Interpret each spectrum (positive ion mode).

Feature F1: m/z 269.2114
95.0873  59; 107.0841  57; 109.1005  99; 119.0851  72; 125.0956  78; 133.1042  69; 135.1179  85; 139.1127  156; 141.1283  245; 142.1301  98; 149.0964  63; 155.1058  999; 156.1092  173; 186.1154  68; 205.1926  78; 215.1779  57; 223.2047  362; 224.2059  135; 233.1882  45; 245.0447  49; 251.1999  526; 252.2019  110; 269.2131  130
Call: Composition C16H29O3+; not identified further. Retention time: 4.9 min.
Peak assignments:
  269.2131: C16H29O3+ precursor
  251.1999: C16H27O2+
  223.2047: C15H27O+
  215.1779: C16H23+
  155.1058: C9H15O2+
  141.1283: C9H17O+
  139.1127: C9H15O+
  135.1179: C10H15+
  125.0956: C8H13O+
  119.0851: C9H11+
  109.1005: C8H13+

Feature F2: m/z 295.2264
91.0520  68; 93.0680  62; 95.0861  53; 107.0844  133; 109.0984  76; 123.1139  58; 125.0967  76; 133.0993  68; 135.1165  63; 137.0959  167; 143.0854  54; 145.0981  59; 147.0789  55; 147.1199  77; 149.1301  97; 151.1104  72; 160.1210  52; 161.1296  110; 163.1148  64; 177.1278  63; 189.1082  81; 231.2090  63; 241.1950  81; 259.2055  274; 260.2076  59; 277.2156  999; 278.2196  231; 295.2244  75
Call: Composition C18H31O3+; not identified further. Retention time: 3.3 min.
Peak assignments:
  295.2244: C18H31O3+ precursor
  277.2156: C18H29O2+
  259.2055: C18H27O+
  241.1950: C18H25+
  177.1278: C12H17O+
  143.0854: C11H11+
  137.0959: C9H13O+
  135.1165: C10H15+
  125.0967: C8H13O+
  95.0861: C7H11+

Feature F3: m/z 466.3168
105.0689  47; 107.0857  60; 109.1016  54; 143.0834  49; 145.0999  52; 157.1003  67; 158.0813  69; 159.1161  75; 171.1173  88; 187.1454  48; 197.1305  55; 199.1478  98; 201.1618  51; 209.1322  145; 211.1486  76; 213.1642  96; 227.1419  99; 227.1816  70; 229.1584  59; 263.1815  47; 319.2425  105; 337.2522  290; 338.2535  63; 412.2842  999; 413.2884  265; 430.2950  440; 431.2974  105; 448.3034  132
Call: Level 2: glycocholic acid | C26H43NO6 | [M+H]+ | CC(CCC(O)=NCC(=O)O)C1CCC2C3C(O)CC4CC(O)CCC4(C)C3CC(O)C12C. Class: Steroids and steroid derivatives. Retention time: 3.0 min.
Peak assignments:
  448.3034: C26H42NO5+
  430.2950: C26H40NO4+
  412.2842: C26H38NO3+
  337.2522: C24H33O+
  319.2425: C24H31+
  229.1584: C16H21O+
  227.1419: C16H19O+
  213.1642: C16H21+
  211.1486: C16H19+
  209.1322: C16H17+
  199.1478: C15H19+
  171.1173: C13H15+
  159.1161: C12H15+
  158.0813: C7H12NO3+ (piece *C(C)CCC(O)=NCC(=O)O)
  157.1003: C12H13+

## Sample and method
Organism: Cyanobacteria
Mass spectrometer: maXis
Data set: Cyanobacteria Plate 32 33 34
Repository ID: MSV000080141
